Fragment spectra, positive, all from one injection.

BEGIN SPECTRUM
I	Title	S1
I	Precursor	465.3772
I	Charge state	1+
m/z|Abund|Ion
85.101|14|C6H13+
89.059|80|
90.059|7|
95.084|6|C7H11+
99.115|6|C7H15+
113.132|9|C8H17+
127.144|7|
133.085|100|
134.092|5|
141.163|7|C10H21+
177.111|24|
183.210|21|C13H27+
195.119|9|
275.275|5|
283.177|26|
391.330|6|
423.208|6|
427.356|17|
445.364|12|
463.302|6|
463.345|5|
465.375|8|C25H53O7+ precursor
END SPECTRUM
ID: C25H53O7+; most likely C25H52O7 as [M+H]+. No structure assigned. Confidence 0.93. Retention 295 s.
Candidates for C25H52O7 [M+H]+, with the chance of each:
CCCCCCCCCCCCCOCCOCCOCCOCCOCCOCCO 0.34
CC(C)CCCCCCCCCCOCCOCCOCCOCCOCCOCCO 0.13
none of these 0.53

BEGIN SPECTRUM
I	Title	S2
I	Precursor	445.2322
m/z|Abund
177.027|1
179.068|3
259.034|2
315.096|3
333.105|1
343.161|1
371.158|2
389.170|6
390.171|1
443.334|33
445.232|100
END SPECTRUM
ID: Not annotated. Retention 299 s.

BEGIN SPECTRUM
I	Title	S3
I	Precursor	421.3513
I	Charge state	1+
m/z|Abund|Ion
83.086|7|
85.100|36|C6H13+
87.043|16|C4H7O2+
89.058|71|
91.074|7|C4H11O2+
92.080|7|
97.100|8|C7H13+
113.131|12|C8H17+
133.085|100|
145.098|9|
149.025|7|
151.073|11|
152.994|12|
177.111|20|
180.990|19|
183.205|10|
195.126|9|
198.998|12|
239.148|51|C10H23O6+
240.153|7|
293.112|7|
421.357|24|
END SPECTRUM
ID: C23H49O6+; most likely C23H48O6 as [M+H]+. No structure assigned. Confidence 0.94. Retention 306 s.
Candidates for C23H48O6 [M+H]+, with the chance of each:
2-[2-[2-[2-(2-tridecoxyethoxy)ethoxy]ethoxy]ethoxy]ethanol, CCCCCCCCCCCCCOCCOCCOCCOCCOCCO 0.30
none of these 0.70

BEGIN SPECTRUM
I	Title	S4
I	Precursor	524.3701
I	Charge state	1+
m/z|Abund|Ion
86.095|3|C5H12N+
93.070|1|
104.106|38|C5H14NO+
105.111|2|
125.000|11|C2H6O4P+
133.084|1|
161.098|1|
184.072|55|C5H15NO4P+
185.076|3|
258.111|2|
259.115|1|
327.196|1|
341.301|2|
342.310|1|
506.359|5|C26H53NO6P+
507.371|2|
522.363|1|
524.371|100|
END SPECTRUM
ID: Lipid: LPC 18:0 (C26H54NO7P, [M+H]+). Branching and the place of the chain on the backbone are not determined. Retention 310 s.

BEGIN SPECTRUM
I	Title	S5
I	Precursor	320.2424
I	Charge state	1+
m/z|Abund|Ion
83.088|2|
89.022|73|C3H5O3+
91.028|2|
145.085|100|C7H13O3+
146.091|7|
147.070|2|
173.078|3|
174.087|2|
174.995|2|
201.149|22|C14H19N+•
202.145|2|
208.992|2|
209.114|2|
210.069|2|
219.059|1|
219.160|7|
221.149|2|
229.139|3|
247.148|2|
273.142|2|
303.219|3|
304.228|2|
END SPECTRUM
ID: Composition C16H34NO5+; not identified further. Confidence 1.00. Retention 313 s.

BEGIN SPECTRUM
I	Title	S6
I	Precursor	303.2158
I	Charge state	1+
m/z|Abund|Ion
85.099|1|
89.022|100|C3H5O3+
90.027|3|
93.067|1|
99.007|1|
113.122|2|
117.014|1|
135.026|1|
145.084|53|C7H13O3+
146.089|4|
163.093|1|
201.149|5|
202.142|1|
247.150|1|
254.283|3|
255.283|2|
284.294|13|
285.299|3|
END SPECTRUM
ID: Composition C16H31O5+; not identified further. This ion alone may not settle the call. Confidence 0.96. Retention 313 s.

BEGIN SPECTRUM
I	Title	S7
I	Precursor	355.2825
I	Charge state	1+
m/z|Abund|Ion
79.054|6|C6H7+
81.069|6|C6H9+
83.084|3|C6H11+
85.100|3|C6H13+
95.083|5|
107.084|5|C8H11+
109.100|5|C8H13+
121.100|6|C9H13+
123.116|6|C9H15+
133.100|4|C10H13+
135.116|6|C10H15+
147.116|3|C11H15+
151.110|3|C10H15O+
161.133|3|
179.180|4|
245.225|26|C18H29+
246.229|4|
263.235|33|C18H31O+
264.236|4|
337.270|9|C21H37O3+
338.278|4|
355.281|100|C21H39O4+ precursor
END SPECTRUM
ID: Level 3: C21H38O4 | [M+H]+ | MG 18:2 or isomer. Retention 325 s.

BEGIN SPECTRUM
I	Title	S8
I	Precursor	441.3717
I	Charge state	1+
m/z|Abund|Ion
95.085|55|C7H11+
107.085|30|C8H11+
109.099|29|
119.084|43|C9H11+
121.100|40|C9H13+
133.097|28|
135.116|59|C10H15+
137.132|24|C10H17+
147.115|42|C11H15+
149.131|34|C11H17+
159.114|29|
163.144|31|
175.145|49|
187.146|23|C14H19+
189.164|26|
203.177|52|C15H23+
207.174|34|C14H23O+
215.180|35|
221.189|29|C15H25O+
423.359|98|C30H47O+
439.355|35|
441.371|100|C30H49O2+ precursor
END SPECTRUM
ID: Composition C30H49O2+; not identified further. Confidence 1.00. Retention 326 s.

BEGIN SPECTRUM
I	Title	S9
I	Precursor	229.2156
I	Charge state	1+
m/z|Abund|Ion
81.070|5|
83.047|14|
84.088|7|
85.101|25|C6H13+
89.060|14|
97.100|10|C7H13+
101.058|8|C5H9O2+
103.075|10|C5H11O2+
111.080|8|C7H11O+
115.074|7|C6H11O2+
121.077|4|
121.100|8|C9H13+
123.082|4|
123.116|8|C9H15+
131.107|12|C7H15O2+
139.111|13|
163.129|6|
175.151|4|
191.180|16|
193.126|5|
209.194|8|
229.216|100|C14H29O2+ precursor
END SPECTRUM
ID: Composition C14H29O2+; not identified further. Confidence 1.00. Retention 346 s.

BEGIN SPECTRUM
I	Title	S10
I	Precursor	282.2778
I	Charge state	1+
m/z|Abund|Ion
81.069|6|C6H9+
83.085|13|C6H11+
95.084|6|C7H11+
97.063|4|
97.100|10|C7H13+
100.074|5|
111.079|4|C7H11O+
111.116|5|C8H15+
114.090|7|C6H12NO+
121.100|5|C9H13+
125.095|4|C8H13O+
125.130|4|
128.105|6|C7H14NO+
135.116|9|C10H15+
142.121|4|C8H16NO+
149.132|4|C11H17+
163.148|5|
198.183|4|C12H24NO+
247.239|21|C18H31+
265.250|21|C18H33O+
266.253|4|
282.277|100|C18H36NO+ precursor
END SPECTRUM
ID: Composition C18H36NO+; not identified further. Confidence 1.00. Retention 358 s.

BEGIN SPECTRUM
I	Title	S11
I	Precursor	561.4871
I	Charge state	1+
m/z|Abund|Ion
81.068|47|C6H9+
83.084|100|C6H11+
95.085|47|C7H11+
97.100|64|C7H13+
105.069|24|C8H9+
107.084|23|C8H11+
109.101|57|C8H13+
111.114|47|
123.115|20|C9H15+
125.130|31|
133.101|28|C10H13+
135.117|25|
147.117|20|C11H15+
149.130|27|
161.132|27|C12H17+
163.147|28|C12H19+
165.123|27|
221.231|22|
245.226|63|
263.238|93|
264.242|22|
561.485|86|C36H65O4+ precursor
END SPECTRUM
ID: Composition C36H65O4+; not identified further. Confidence 1.00. Retention 370 s.

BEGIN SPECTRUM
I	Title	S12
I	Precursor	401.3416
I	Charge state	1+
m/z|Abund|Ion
81.070|14|C6H9+
85.100|4|
109.062|6|
111.117|10|
123.112|5|
125.060|6|
130.037|5|
137.058|100|C8H9O2+
138.059|5|
143.069|8|
148.091|4|
151.078|8|
162.999|5|
163.072|12|
165.090|7|C10H13O2+
177.090|17|C11H13O2+
178.094|9|
180.176|7|
191.106|16|C12H15O2+
191.786|4|
239.231|6|
399.309|5|
END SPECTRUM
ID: Composition C27H45O2+; not identified further. Confidence 0.95. Retention 381 s.
Candidates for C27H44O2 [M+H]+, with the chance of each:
2,8-dimethyl-2-(4,8,12-trimethyltridecyl)chromen-6-ol, Cc1cc(O)cc2c1OC(C)(CCCC(C)CCCC(C)CCCC(C)C)C=C2 0.25
CC(C)=CCCC(C)CCCC(C)CCCC1(C)CCc2cc(O)cc(C)c2O1 0.07
CC(=CCCC(C)CCCC1(C)CCc2cc(O)cc(C)c2O1)CCCC(C)C 0.04
CC(=CCCC1(C)CCc2cc(O)cc(C)c2O1)CCCC(C)CCCC(C)C 0.04
none of these 0.60

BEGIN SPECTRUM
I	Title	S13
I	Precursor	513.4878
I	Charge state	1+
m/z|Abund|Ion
81.069|16|C6H9+
83.085|25|C6H11+
85.100|18|C6H13+
89.058|5|
93.068|6|
95.084|33|C7H11+
97.099|14|
99.115|11|
109.100|25|C8H13+
113.131|6|C8H17+
123.116|15|C9H15+
137.131|10|C10H17+
138.093|7|
221.227|9|
239.235|84|C16H31O+
240.240|16|
257.245|100|C16H33O2+
258.249|19|
275.259|33|
276.260|7|
494.420|5|
511.394|7|
END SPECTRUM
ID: Composition C32H65O4+; not identified further. Confidence 1.00. Retention 393 s.

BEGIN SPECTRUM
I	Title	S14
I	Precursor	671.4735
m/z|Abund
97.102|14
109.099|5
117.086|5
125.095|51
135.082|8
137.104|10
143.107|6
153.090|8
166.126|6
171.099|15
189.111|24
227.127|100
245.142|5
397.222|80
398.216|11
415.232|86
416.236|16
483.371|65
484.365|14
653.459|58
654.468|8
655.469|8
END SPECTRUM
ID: No annotation. Retention 413 s.

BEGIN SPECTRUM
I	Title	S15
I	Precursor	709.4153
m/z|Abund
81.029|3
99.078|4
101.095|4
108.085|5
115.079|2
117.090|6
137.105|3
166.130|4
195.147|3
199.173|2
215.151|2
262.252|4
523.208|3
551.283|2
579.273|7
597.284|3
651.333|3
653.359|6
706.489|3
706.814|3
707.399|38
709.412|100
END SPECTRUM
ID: No annotation. Retention 418 s.

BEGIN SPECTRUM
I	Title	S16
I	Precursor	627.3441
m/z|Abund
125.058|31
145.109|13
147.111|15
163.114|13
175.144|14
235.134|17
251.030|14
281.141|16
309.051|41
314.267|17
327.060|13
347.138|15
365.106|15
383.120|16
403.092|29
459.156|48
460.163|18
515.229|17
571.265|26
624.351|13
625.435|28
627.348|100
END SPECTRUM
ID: Unassigned. Retention 425 s.

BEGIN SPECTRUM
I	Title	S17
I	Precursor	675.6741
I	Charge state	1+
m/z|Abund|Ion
81.069|3|
83.085|3|
95.085|2|
97.101|2|
107.085|2|
109.099|2|
114.091|2|
121.099|2|
123.117|2|
125.096|1|
128.106|1|
135.117|3|
153.127|1|
156.136|2|
163.144|2|
303.302|2|
321.313|11|C22H41O+
322.316|2|
338.341|100|C22H44NO+
339.344|22|
340.347|3|
355.262|3|
END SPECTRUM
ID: Composition C44H87N2O2+; not identified further. Likely class: Fatty Acyls. Confidence 0.99. Retention 446 s.

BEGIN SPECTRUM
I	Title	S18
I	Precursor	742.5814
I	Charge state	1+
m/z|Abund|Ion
81.067|5|
82.063|3|
117.088|3|
219.213|3|
233.222|4|
245.227|6|
250.252|11|C17H32N+
251.256|3|
262.252|100|C18H32N+
263.255|18|
280.262|17|C18H34NO+
306.279|7|C20H36NO+
532.512|6|
544.507|28|C36H66NO2+
545.510|11|
546.526|8|
562.519|51|
563.520|16|
564.534|3|
724.570|37|C42H78NO8+
725.574|15|
726.580|3|
END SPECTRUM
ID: C42H80NO9+; most likely C42H79NO9 as [M+H]+. No structure assigned. Confidence 0.97. Retention 451 s.

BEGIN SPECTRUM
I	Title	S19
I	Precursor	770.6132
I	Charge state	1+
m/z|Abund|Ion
95.085|7|C7H11+
119.088|5|
151.075|5|
161.134|6|
184.069|6|
245.224|5|C18H29+
250.249|12|C17H32N+
262.252|100|C18H32N+
263.254|15|
280.261|8|C18H34NO+
281.266|7|
328.325|6|
384.382|14|C24H50NO2+
572.541|33|
573.549|10|
574.553|6|C38H72NO2+
590.550|68|C38H72NO3+
591.555|24|
752.604|51|
753.606|21|
767.562|6|
767.618|10|
END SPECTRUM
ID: [M+H]+ of HexCer 38:2;O3, C44H83NO9. Confidence 0.95. Retention 492 s.

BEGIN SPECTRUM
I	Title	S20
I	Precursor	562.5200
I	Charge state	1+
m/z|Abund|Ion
82.061|2|
83.083|2|
87.045|2|
95.084|2|
119.083|2|
252.268|4|
253.273|3|
264.268|100|C18H34N+
265.268|20|
266.276|4|
281.295|3|
282.279|16|C18H36NO+
283.279|3|
310.309|9|C20H40NO+
327.332|4|
514.508|3|
526.497|11|C36H64NO+
544.508|41|C36H66NO2+
545.513|8|
559.381|5|
559.469|2|
560.492|4|
END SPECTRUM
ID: [M+H]+ of Cer 18:1;O2/18:2, C36H67NO3 (rule-based lipid annotation). Retention 506 s.

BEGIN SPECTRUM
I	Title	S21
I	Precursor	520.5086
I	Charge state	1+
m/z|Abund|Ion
83.049|1|
93.068|2|
95.082|2|
109.101|2|
121.098|2|
252.266|6|C17H34N+
253.275|2|
256.267|2|
264.268|100|C18H34N+
265.269|13|
266.278|1|
282.278|14|C18H36NO+
283.282|2|
490.501|3|
502.501|5|
503.496|2|
520.508|25|C34H66NO2+ precursor
END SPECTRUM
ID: Composition C34H66NO2+; not identified further. Confidence 1.00. Retention 535 s.

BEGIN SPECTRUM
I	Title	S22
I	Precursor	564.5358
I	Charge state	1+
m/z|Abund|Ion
82.064|5|C5H8N+
95.084|3|
236.235|3|
252.268|9|C17H34N+
264.268|100|C18H34N+
265.273|16|
266.275|3|
282.277|28|C18H36NO+
283.284|7|
299.314|3|
310.310|13|C20H40NO+
327.337|4|
516.326|4|
516.510|5|C35H66NO+
518.519|5|
528.511|9|C36H66NO+
546.527|36|
547.529|14|
561.329|7|
561.368|3|
561.517|3|
564.530|9|C36H70NO3+ precursor
END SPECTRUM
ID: Cer 18:1;O2/18:1, C36H69NO3, [M+H]+; ceramide by its class-specific fragments. Retention 536 s.

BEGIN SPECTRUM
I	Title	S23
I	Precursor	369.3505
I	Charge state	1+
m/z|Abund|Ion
81.067|18|
83.085|11|C6H11+
95.085|30|C7H11+
105.068|12|C8H9+
107.082|13|
109.100|20|C8H13+
119.087|20|
121.100|24|C9H13+
135.116|27|C10H15+
137.131|10|C10H17+
147.115|38|C11H15+
149.131|11|C11H17+
159.116|13|C12H15+
161.131|34|C12H17+
173.129|11|
175.147|33|C13H19+
193.193|10|C14H25+
229.194|9|C17H25+
233.225|9|C17H29+
243.213|12|
287.271|14|C21H35+
369.350|100|C27H45+ precursor
END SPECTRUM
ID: Composition C27H45+; not identified further. Confidence 1.00. Retention 552 s.

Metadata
Source: Homo sapiens
MS platform: maXis
Preparation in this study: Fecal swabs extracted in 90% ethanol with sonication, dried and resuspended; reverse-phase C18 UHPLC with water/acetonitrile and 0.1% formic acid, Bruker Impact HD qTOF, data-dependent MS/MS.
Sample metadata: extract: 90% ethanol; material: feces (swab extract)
Data set: AMG 500 09202016
